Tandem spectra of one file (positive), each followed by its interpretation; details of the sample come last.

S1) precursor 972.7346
252.2685(9.3) C17H34N+, 264.2691(100.0) C18H34N+, 265.2721(15.7), 266.2747(4.8), 282.2805(16.1) C18H36NO+, 600.6021(3.9), 612.6124(6.7) C42H78NO+, 614.6314(5.5), 630.5630(5.7) C37H76NO6+, 630.6187(45.5) C42H80NO2+, 631.6196(21.0), 632.6281(4.3), 644.0168(3.4), 648.6216(13.2), 649.6329(9.3), 954.7278(19.6) C54H100NO12+ (H2O lost), 955.7295(10.5), 956.7357(3.1), 972.7450(3.9) precursor
C54H102NO13+; most likely C54H101NO13 as [M+H]+. No structure assigned. Class: Sphingolipids. RT = 6.9 min

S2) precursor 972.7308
235.2231(3.5), 252.2690(15.6) C17H34N+, 264.2688(100.0) C18H34N+, 265.2749(17.7), 266.2804(3.4), 282.2786(8.6) C18H36NO+, 283.2779(3.6), 302.1263(3.4), 612.6016(6.0), 613.6101(5.0) C39H81O4+, 630.6161(28.3) C42H80NO2+, 631.6121(10.5), 632.6223(6.4), 648.6215(12.9), 649.6379(4.8), 928.8241(3.3), 954.6393(3.6), 954.7263(15.8) C54H100NO12+ (H2O lost), 955.7383(9.0), 969.5776(3.5), 969.6593(8.4), 970.6712(5.2)
[M+H]+ of Hex2Cer 42:2;O2, C54H101NO13. RT = 6.5 min

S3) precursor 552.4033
76.0462(7.2), 96.8982(7.4), 104.1063(25.4) C5H14NO+, 136.0778(6.5), 155.0674(5.7), 159.9963(6.7), 184.0730(100.0) C5H15NO4P+, 185.0734(8.9), 186.0780(7.4), 243.0947(7.7), 264.2762(11.7), 274.0304(5.7), 369.3200(7.7), 370.3488(9.6) C26H44N+ (C2H15O7P lost), 385.2447(6.0), 412.1978(6.7), 452.2730(6.7), 475.3163(6.7) C25H48O6P+ (C3H11NO lost), 498.3036(6.5), 534.3932(7.7) C28H57NO6P+ (H2O lost), 550.3519(9.1), 552.4058(86.9) precursor
lysophosphatidylcholine; LPC 20:0; C28H58NO7P; [M+H]+. RT = 6.1 min

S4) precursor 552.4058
86.0978(4.4), 104.1070(27.1) C5H14NO+, 155.0123(4.2), 166.0913(4.7), 166.1659(5.3), 173.1352(5.1), 184.0738(100.0) C5H15NO4P+, 185.9884(3.9), 186.0785(3.8), 200.0438(4.7), 211.9748(4.5), 369.3321(15.7), 370.2989(4.1), 390.1455(5.4), 459.1719(4.4), 460.2101(5.1), 477.2173(3.9), 509.5213(3.9), 534.3214(4.4), 550.3597(6.5), 550.4120(4.5), 552.4027(90.7) precursor
[M+H]+ of LPC 20:0, C28H58NO7P (rule-based lipid annotation). RT = 6.4 min

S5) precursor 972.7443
205.0490(3.3), 252.2697(6.2) C17H34N+, 264.2691(100.0) C18H34N+, 265.2717(20.9), 266.2776(4.3), 282.2811(17.4) C18H36NO+, 283.2866(5.7), 600.6067(3.4), 612.5939(5.0) C38H78NO4+, 613.6176(3.8), 630.6171(55.4) C42H80NO2+, 631.6211(26.3), 632.6242(12.9), 648.6309(19.7) C42H82NO3+, 649.6359(12.2), 650.6164(3.3), 651.6500(3.9), 792.6782(4.9), 954.6470(4.0), 954.7221(24.8) C54H100NO12+ (H2O lost), 955.7280(23.2), 956.7436(7.8)
C54H102NO13+; most likely C54H101NO13 as [M+H]+. No structure assigned. Class: Sphingolipids. RT = 6.7 min

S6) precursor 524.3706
86.0968(14.1) C5H12N+, 88.0456(6.8), 98.9892(4.4), 104.1061(22.2) C5H14NO+, 105.1142(5.0), 117.0914(7.3) C6H13O2+, 125.0022(8.5), 136.9329(4.0), 142.0233(11.7), 167.0645(4.0), 184.0732(100.0) C5H15NO4P+, 206.9758(4.5), 341.3043(11.0) C21H41O3+ (C5H14NO4P lost), 348.3723(4.7), 349.3673(6.1), 353.3000(3.9), 383.3564(4.4), 503.3602(4.8), 506.3718(3.9), 508.2437(4.3), 521.3730(4.5), 524.3739(71.3) precursor
Fragments are those of a lysophosphatidylcholine. Mass fits LPC 18:0, C26H54NO7P, as [M+H]+. Branching and the place of the chain on the backbone are not determined. RT = 6.8 min

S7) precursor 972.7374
135.1197(3.4), 204.0884(3.6), 240.0920(3.6), 241.1090(3.4), 252.2705(4.8) C17H34N+, 253.2740(6.4), 264.2700(100.0) C18H34N+, 265.2730(16.6), 282.2801(12.1) C18H36NO+, 601.6200(3.6), 612.5981(4.3), 622.2183(3.4), 630.5681(7.1) C37H76NO6+, 630.6179(36.6) C42H80NO2+, 631.6159(10.7), 632.6312(5.6) C42H82NO2+, 648.6306(25.2) C42H82NO3+, 650.6343(4.6), 954.6689(5.2), 954.7346(13.0), 955.7368(11.5), 956.7356(4.3)
[M+H]+ of Hex2Cer 42:2;O2, C54H101NO13. RT = 6.5 min

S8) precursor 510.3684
142.0261(100.0) C2H9NO4P+, 147.1162(3.3) C11H15+, 161.1315(5.0) C12H17+, 175.1481(3.3) C13H19+, 341.3044(7.6), 369.3517(37.4) C27H45+ (C2H8NO4P lost), 370.3549(12.6)
[M+H]+ of C29H52NO4P; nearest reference CC(C)CCCC(C)C1CCC2C3CC=C4CC(OP(=O)(O)OCCN)CCC4(C)C3CCC12C, or a close isomer. RT = 6.8 min

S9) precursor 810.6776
104.1059(7.3), 161.9657(7.3), 183.9585(7.3), 184.0725(32.3), 252.2686(15.2) C17H34N+, 253.2724(10.8), 264.2686(100.0) C18H34N+, 265.2693(13.9), 282.2704(7.6), 283.2961(7.6), 370.2091(7.1), 482.2889(7.1), 552.4879(8.8), 612.6150(12.5), 630.6160(38.4) C42H80NO2+ (C6H12O6 lost), 631.6130(11.5) C46H79+ (C2H13NO8 lost), 792.6805(30.3), 793.6685(27.6), 794.6588(8.1), 795.6528(8.1), 807.5685(7.3), 808.5950(8.3)
[M+H]+ of HexCer 18:1;O2/24:1, C48H91NO8 (rule-based lipid annotation). RT = 6.4 min

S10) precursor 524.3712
86.0963(5.5) C5H12N+, 104.1068(16.6) C5H14NO+, 125.0013(6.3), 141.0896(3.3), 142.0274(16.7) C2H9NO4P+, 146.0527(4.1), 163.1550(3.8), 166.0651(3.7), 184.0729(100.0) C5H15NO4P+, 185.0801(9.1) C9H13O4+, 203.1350(4.1), 209.2108(3.7), 213.9529(4.5), 341.3034(15.1) C21H41O3+ (C5H14NO4P lost), 342.3033(6.5), 349.3607(4.8), 354.3018(5.6) C21H40NO3+ (C5H15O4P lost), 470.6643(3.9), 474.2787(4.4), 478.2928(3.6), 521.3969(3.9), 524.3701(76.1) precursor
Level 3: LPC 18:0 | C26H54NO7P | [M+H]+. RT = 7.0 min

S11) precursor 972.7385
252.2674(6.8) C17H34N+, 264.2682(100.0) C18H34N+, 265.2736(13.3), 282.2812(14.6) C18H36NO+, 283.2844(5.2), 612.6076(7.2) C42H78NO+, 630.6202(34.3) C42H80NO2+, 631.6227(11.7), 648.6088(4.3), 649.6333(6.1), 954.7288(13.5) C54H100NO12+ (H2O lost), 955.7321(4.3), 956.7238(3.6), 972.7376(4.7) precursor
C54H102NO13+; most likely C54H101NO13 as [M+H]+. No structure assigned. Class: Sphingolipids. RT = 6.7 min

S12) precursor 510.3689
142.0262(100.0) C2H9NO4P+, 143.0282(3.9), 147.1151(6.8), 161.1337(5.3) C12H17+, 341.3053(6.8), 369.3523(36.1) C27H45+ (C2H8NO4P lost), 370.3566(12.0)
Level 3: C29H52NO4P | [M+H]+ | CC(C)CCCC(C)C1CCC2C3CC=C4CC(OP(=O)(O)OCCN)CCC4(C)C3CCC12C or isomer. RT = 6.7 min

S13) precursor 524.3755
104.1059(42.1) C5H14NO+, 105.1094(2.9), 106.0355(2.6), 124.9993(14.4) C2H6O4P+, 142.0250(4.8), 155.0108(5.5), 157.0771(2.6), 184.0732(63.1) C5H15NO4P+, 241.1947(2.8), 258.1090(4.0) C8H21NO6P+, 341.3070(19.5) C21H41O3+ (C5H14NO4P lost), 342.3074(4.3), 355.3327(2.9), 426.2569(2.7), 447.2887(2.8) C23H44O6P+ (C3H11NO lost), 459.3020(3.3), 506.3585(5.7) C26H53NO6P+ (H2O lost), 507.3696(3.1), 508.3120(4.6), 521.3761(6.8), 522.3506(3.1), 524.3712(100.0) precursor
Tentative: LPC 18:0 (C26H54NO7P, [M+H]+). Compound class: lysophosphatidylcholine. RT = 6.9 min

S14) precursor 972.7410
252.2678(3.9), 253.2759(3.4), 264.2340(3.5), 264.2684(100.0) C18H34N+, 265.2701(15.3), 266.2773(5.7), 282.2788(13.4) C18H36NO+, 283.2821(9.0), 612.6037(6.7), 630.6214(42.5) C42H80NO2+, 631.6214(16.7), 632.6199(3.5), 648.6276(16.2) C42H82NO3+, 649.6243(7.4), 954.7302(12.0) C54H100NO12+ (H2O lost), 955.7367(13.4), 956.7289(5.4)
C54H102NO13+; most likely C54H101NO13 as [M+H]+. No structure assigned. Class: Sphingolipids. RT = 6.9 min

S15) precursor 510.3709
135.1164(5.1) C10H15+, 142.0261(100.0) C2H9NO4P+, 143.0302(3.3), 147.1170(7.6) C11H15+, 161.1324(5.4) C12H17+, 175.1483(3.2) C13H19+, 341.3047(8.5), 369.3528(53.7) C27H45+ (C2H8NO4P lost), 370.3554(11.9)
Level 3: C29H52NO4P | [M+H]+ | C12CCC(C(C)CCCC(C)C)C1(C)CCC1C2CC=C2CC(OP(=O)(O)OCCN)CCC21C or isomer. RT = 6.7 min

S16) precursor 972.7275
252.2718(17.9), 264.2689(100.0) C18H34N+, 265.2703(12.6), 282.2807(17.3) C18H36NO+, 283.2839(3.6), 612.6096(9.9) C42H78NO+, 613.6216(4.2), 630.6196(62.2) C42H80NO2+, 631.6261(22.9), 632.6255(4.7), 648.6340(26.3) C42H82NO3+, 649.6341(9.8), 650.6426(3.5), 954.7235(26.4) C54H100NO12+ (H2O lost), 955.7355(17.1), 956.7281(5.2), 972.7376(9.9) precursor
C54H102NO13+; most likely C54H101NO13 as [M+H]+. No structure assigned. Class: Sphingolipids. RT = 6.9 min

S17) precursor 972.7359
252.2707(8.7) C17H34N+, 264.2697(100.0) C18H34N+, 265.2723(20.7), 282.2772(12.9) C18H36NO+, 600.6127(3.2), 612.6085(3.8), 613.6083(5.2) C39H81O4+, 630.6201(34.4) C42H80NO2+, 631.6194(20.6), 632.6226(4.7), 648.6284(11.3) C42H82NO3+, 954.7297(15.7) C54H100NO12+ (H2O lost), 955.7240(10.4), 956.7471(4.8)
C54H102NO13+; most likely C54H101NO13 as [M+H]+. No structure assigned. Class: Sphingolipids. RT = 7.0 min

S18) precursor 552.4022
104.1076(21.6) C5H14NO+, 124.9989(17.0) C2H6O4P+, 125.0972(8.2) C8H13O+, 145.1005(7.6) C11H13+, 159.1132(10.3), 181.0287(8.5), 184.0732(95.5) C5H15NO4P+, 185.0770(9.1), 268.9365(8.5), 295.0988(7.3), 296.1888(10.3), 313.2768(9.4), 322.0679(7.3), 331.2358(9.7), 361.2809(7.6), 419.0940(9.1), 450.3121(7.6) C26H45NO3P+ (C2H14O4 lost), 481.2472(7.9), 516.3083(9.1), 534.3951(15.2) C28H57NO6P+ (H2O lost), 550.3658(13.4), 552.4019(100.0) precursor
Fragments are those of a lysophosphatidylcholine. Mass fits LPC 20:0, C28H58NO7P, as [M+H]+. RT = 6.0 min

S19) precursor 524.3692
104.1067(36.0) C5H14NO+, 123.0400(2.7), 125.0002(7.7) C2H6O4P+, 142.0258(9.5) C2H9NO4P+, 169.1010(3.1) C13H13+, 184.0725(65.0) C5H15NO4P+, 184.1815(3.1), 185.0768(7.1), 338.1024(3.1), 341.3076(16.4), 348.3653(3.5) C24H46N+ (C2H9O7P lost), 349.3697(6.8), 368.1465(2.8), 408.8817(2.8), 421.2713(4.2) C21H42O6P+ (C5H13NO lost), 506.3636(7.6) C26H53NO6P+ (H2O lost), 508.3049(5.0), 521.1206(3.1), 521.3702(10.0), 522.3789(6.0), 522.7254(3.4), 524.3713(100.0) precursor
[M+H]+ of LPC 18:0, C26H54NO7P (rule-based lipid annotation). RT = 6.9 min

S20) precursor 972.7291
142.0262(6.6), 186.0725(3.0), 252.2717(7.7), 264.2679(100.0) C18H34N+, 265.2733(24.3), 266.2809(4.6), 282.2741(15.5), 454.1085(3.0), 600.6130(6.6) C41H78NO+, 612.6144(5.1), 613.6171(3.8), 630.6187(47.5) C42H80NO2+, 631.6230(26.8), 632.6350(6.8) C42H82NO2+, 648.6291(18.3) C42H82NO3+, 649.6378(7.9), 954.6668(5.2), 954.7240(20.0) C54H100NO12+ (H2O lost), 955.7272(13.9), 956.7219(6.1), 969.7188(3.4), 970.7084(3.0)
C54H102NO13+; most likely C54H101NO13 as [M+H]+. No structure assigned. Class: Sphingolipids. RT = 6.8 min

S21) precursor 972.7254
252.2671(9.8) C17H34N+, 264.2685(100.0) C18H34N+, 265.2733(15.6), 282.2797(9.8) C18H36NO+, 283.2802(3.4), 612.6019(5.3), 630.6179(41.5) C42H80NO2+, 631.6392(12.3) C43H83O2+, 632.6270(3.4), 648.6275(9.3) C42H82NO3+, 649.6382(7.0), 954.6543(3.7), 954.7216(13.2) C54H100NO12+ (H2O lost), 955.7312(11.8), 956.7188(6.9)
C54H102NO13+; most likely C54H101NO13 as [M+H]+. No structure assigned. Class: Sphingolipids. RT = 6.8 min

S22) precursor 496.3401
104.1059(25.6) C5H14NO+, 123.0451(6.2) C7H7O2+, 123.1181(6.9) C9H15+, 145.1014(6.2) C11H13+, 155.0100(14.3) C3H8O5P+, 173.0275(6.9), 184.0741(70.2) C5H15NO4P+, 216.0528(6.2), 313.2824(13.9), 322.3507(41.3), 323.3523(13.5), 327.2051(7.5), 340.3555(10.9) C22H46NO+ (C2H5O6P lost), 341.3022(11.1), 341.3675(14.3), 353.3053(32.3) C22H41O3+ (C2H10NO4P lost), 354.2716(6.5), 354.3118(18.5), 420.3250(12.3) C22H47NO4P+ (C2H4O3 lost), 437.2173(9.5), 494.3596(100.0), 496.3427(90.3) precursor
Level 3: LPC 16:0 | C24H50NO7P | [M+H]+. RT = 6.2 min

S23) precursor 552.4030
86.0956(7.4) C5H12N+, 104.1059(19.0) C5H14NO+, 106.1205(3.4), 125.0028(7.4), 128.1291(3.1), 140.0548(3.7), 154.9426(4.8), 163.0151(3.9) C5H8O4P+, 184.0728(78.3) C5H15NO4P+, 185.0714(4.7), 206.0668(3.5), 242.2850(3.4) C16H36N+, 308.2969(3.4) C20H38NO+, 322.2142(3.0), 385.1994(3.7), 505.8475(3.8), 529.0527(3.1), 534.3924(3.1), 536.2549(3.9), 549.9075(3.2), 550.3843(4.7), 552.4011(100.0) precursor
Level 3: LPC 20:0 | C28H58NO7P | [M+H]+. Branching and the place of the chain on the backbone are not determined. RT = 6.3 min

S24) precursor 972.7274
252.2682(17.1) C17H34N+, 264.2686(100.0) C18H34N+, 265.2718(17.3), 282.2796(12.2) C18H36NO+, 283.2817(5.6), 612.6180(10.8), 613.6080(3.1), 630.6175(44.0) C42H80NO2+, 631.6252(13.3), 632.6177(4.7), 648.6261(10.2) C42H82NO3+, 649.6254(4.6), 954.7288(19.9) C54H100NO12+ (H2O lost), 954.7961(3.4), 955.7242(9.6), 956.7357(3.1)
C54H102NO13+; most likely C54H101NO13 as [M+H]+. No structure assigned. Class: Sphingolipids. RT = 6.9 min

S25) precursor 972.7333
104.1052(5.3), 252.2706(14.4) C17H34N+, 264.2704(100.0) C18H34N+, 265.2749(21.6), 282.2787(16.1) C18H36NO+, 283.2828(4.7), 285.9455(3.9), 313.2779(5.1), 360.8210(4.1), 366.1465(3.8), 612.6066(7.1) C42H78NO+, 630.6226(24.2) C42H80NO2+, 631.6190(18.4), 648.6302(14.9) C42H82NO3+, 649.6356(4.8), 792.6765(4.5) C48H90NO7+ (C6H12O6 lost), 953.7159(3.7), 954.7287(16.2) C54H100NO12+ (H2O lost), 956.7428(5.2), 965.6008(3.7), 969.6759(27.3), 970.6571(6.3)
C54H102NO13+; most likely C54H101NO13 as [M+H]+. No structure assigned. Class: Sphingolipids. RT = 6.4 min

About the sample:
Acquired on: impact
Run type: blank
Method: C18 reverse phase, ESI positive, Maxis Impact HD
Project: Malawi Legume Study
Tags: Stool, metabolomics
